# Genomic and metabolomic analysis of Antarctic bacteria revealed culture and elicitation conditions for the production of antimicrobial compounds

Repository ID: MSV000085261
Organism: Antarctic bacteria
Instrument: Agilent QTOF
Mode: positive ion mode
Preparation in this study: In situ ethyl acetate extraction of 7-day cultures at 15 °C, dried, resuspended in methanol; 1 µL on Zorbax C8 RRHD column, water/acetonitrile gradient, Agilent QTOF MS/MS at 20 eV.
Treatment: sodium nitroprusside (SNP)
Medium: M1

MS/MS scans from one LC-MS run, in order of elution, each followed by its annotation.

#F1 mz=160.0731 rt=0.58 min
130.064 100 C9H8N+ (CH2O lost)
115.053 27 C9H7+ (CH3NO lost)
77.037 22 C6H5+ (C4H5NO lost)
116.056 17
117.056 16
103.054 16 C8H7+ (C2H3NO lost)
143.076 14
102.048 14
131.071 12
79.053 11 C6H7+ (C4H3NO lost)
90.045 8
63.023 8 C5H3+ (C5H7NO lost)
92.022 8
129.053 8
51.023 8 C4H3+
90.053 7
65.038 6 C5H5+ (C5H5NO lost)
105.071 6 C8H9+ (C2HNO lost)
89.037 6 C7H5+ (C3H5NO lost)
93.036 6
66.044 5
104.055 5
76.016 5
142.066 5
66.019 5
133.090 5
120.054 5
91.052 5
122.056 4
82.038 4
87.022 4
Which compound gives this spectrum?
Likely formula C10H9NO ([M+H]+, ion C10H10NO+). Confidence 0.94.

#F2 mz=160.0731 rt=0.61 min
130.065 100 C9H8N+ (CH2O lost)
115.054 50 C9H7+ (CH3NO lost)
77.040 35 C6H5+ (C4H5NO lost)
143.073 33
117.057 24
79.052 20
90.046 16
142.064 15 C10H8N+ (H2O lost)
128.053 14
79.041 14
116.056 14
131.071 12
104.053 10
57.034 10 C3H5O+
78.041 10
118.060 9
93.041 8
103.052 8 C8H7+ (C2H3NO lost)
129.057 8
91.054 7 C7H7+ (C3H3NO lost)
114.040 7
105.053 7
108.044 6 C6H6NO+ (C4H4 lost)
158.059 5
101.041 5
132.074 5
52.024 5
102.045 5
93.058 4
121.050 4
Best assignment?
Likely formula C10H9NO ([M+H]+, ion C10H10NO+). Confidence 0.94.

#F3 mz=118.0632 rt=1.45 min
118.065 100 C8H8N+ (precursor)
91.054 14 C7H7+ (HCN lost)
65.038 6 C5H5+ (C3H3N lost)
92.055 2
116.051 1
59.074 1
Which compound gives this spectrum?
Ion formula C8H8N+; adduct and structure open. Confidence 0.92.

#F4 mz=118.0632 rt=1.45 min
91.055 100 C7H7+ (HCN lost)
118.065 83 C8H8N+ (precursor)
65.039 26 C5H5+ (C3H3N lost)
92.050 14 C6H6N+ (C2H2 lost)
77.042 5
103.054 4
Best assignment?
Ion formula C8H8N+; adduct and structure open. Confidence 1.00.

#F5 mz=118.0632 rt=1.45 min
65.039 100 C5H5+ (C3H3N lost)
91.055 77 C7H7+ (HCN lost)
89.038 31 C7H5+ (CH3N lost)
90.046 24
118.060 14
92.060 13
51.024 12 C4H3+ (C4H5N lost)
63.023 10 C5H3+ (C3H5N lost)
66.041 10
52.019 7 C3H2N+ (C5H6 lost)
62.014 6
64.024 5
Identity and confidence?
Ion formula C8H8N+; adduct and structure open. Likely class: Indoles and derivatives. Confidence 1.00.

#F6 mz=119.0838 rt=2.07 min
51.022 100 C4H3+ (C5H8 lost)
65.037 29 C5H5+ (C4H6 lost)
63.023 28 C5H3+ (C4H8 lost)
91.054 27 C7H7+ (C2H4 lost)
77.037 27 C6H5+ (C3H6 lost)
78.045 26
52.027 22
103.050 22
66.041 19
75.019 17
104.059 15
67.028 13
79.052 8
What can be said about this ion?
Ion formula C9H11+; adduct and structure open. Confidence 0.99.

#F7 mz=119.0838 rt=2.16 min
91.054 100 C7H7+ (C2H4 lost)
119.087 49 C9H11+ (precursor)
77.038 44 C6H5+ (C3H6 lost)
104.061 29
65.037 26 C5H5+ (C4H6 lost)
79.054 23 C6H7+ (C3H4 lost)
115.051 12
103.051 9
92.057 9
93.071 8 C7H9+ (C2H2 lost)
117.068 7
94.035 6
105.064 5
What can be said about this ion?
Ion formula C9H11+; adduct and structure open. Likely class: Benzene and substituted derivatives. Confidence 1.00.

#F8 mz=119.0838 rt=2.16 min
77.039 100 C6H5+ (C3H6 lost)
65.038 66 C5H5+ (C4H6 lost)
78.047 55
51.022 47 C4H3+ (C5H8 lost)
91.054 36 C7H7+ (C2H4 lost)
53.037 26
103.052 24
55.933 10
62.017 8
64.031 7
52.028 6
What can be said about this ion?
Ion formula C9H11+; adduct and structure open. Confidence 0.99.

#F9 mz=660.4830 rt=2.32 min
660.490 100 C32H70NO12+ (precursor)
89.059 6 C4H9O2+
643.458 4 C32H67O12+ (NH3 lost)
133.084 3 C6H13O3+
87.047 3
503.308 2 C22H47O12+
71.083 2
57.070 2 C4H9+
229.218 1
177.110 1 C8H17O4+
273.242 1 C16H33O3+
309.182 1 C21H25O2+
221.144 1
656.914 1
85.097 1
371.217 1
555.406 1 C28H59O10+
What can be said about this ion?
Likely formula C32H66O12 ([M+NH4]+, ion C32H70NO12+). Likely class: Organooxygen compounds. Confidence 0.95.
Possible structures for C32H66O12 [M+NH4]+ (probability): CCCCCCCCCCOCCOCCOCCOCCOCCOCCOCCOCCOCCOCCOCCO (0.44); something else (0.56)

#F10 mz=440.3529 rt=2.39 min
89.060 100 C4H9O2+
133.087 65 C6H13O3+
177.113 29
230.221 26
71.086 22 C5H11+
423.324 21
134.087 20
246.144 15
185.184 14
70.074 12
195.120 11
283.169 10
85.102 9 C6H13+
260.091 9
107.090 8
81.035 7
131.068 7 C6H11O3+
229.217 7 C14H29O2+
57.071 6 C4H9+
240.150 4
Best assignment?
Ion formula C22H50NO7+; adduct and structure open. Likely class: Organooxygen compounds. Confidence 1.00.

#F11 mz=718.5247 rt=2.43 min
89.060 100 C4H9O2+
57.069 85 C4H9+
71.085 66 C5H11+
87.042 26
133.084 21 C6H13O3+
177.114 20
85.097 14
58.072 11
73.063 11
99.117 10 C7H15+
564.315 10
59.046 10
90.061 9
635.432 6
510.999 6
237.114 5
175.097 4 C8H15O4+
117.096 4
640.060 4
What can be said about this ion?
Ion formula C35H76NO13+; adduct and structure open. Likely class: Organooxygen compounds. Confidence 1.00.

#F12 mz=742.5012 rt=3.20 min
742.512 100 C40H72NO11+ (precursor)
657.437 15 C39H61O8+ (CH11NO3 lost)
675.443 14 C39H63O9+ (CH9NO2 lost)
676.443 9 C38H62NO9+ (C2H10O2 lost)
461.323 7 C28H45O5+
658.437 6
449.289 3 C26H41O6+
639.426 3 C39H59O7+
125.095 3 C8H13O+
640.436 2 C35H62NO9+
265.179 2 C16H25O3+
693.450 2 C39H65O10+ (CH7NO lost)
462.339 2 C24H48NO7+
349.241 1
677.445 1
407.276 1
450.290 1
515.330 1
677.473 1
678.456 1 C38H64NO9+ (C2H8O2 lost)
443.314 1
331.223 1 C21H31O3+
107.087 1
659.440 1
689.451 1
137.098 1
281.166 1
123.079 1 C8H11O+
695.460 1
149.096 1 C10H13O+
143.105 1 C8H15O2+
85.064 1 C5H9O+
197.114 1
350.239 1
169.127 1
127.112 1 C8H15O+
What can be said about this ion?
Ion formula C40H72NO11+; adduct and structure open. Confidence 0.94.
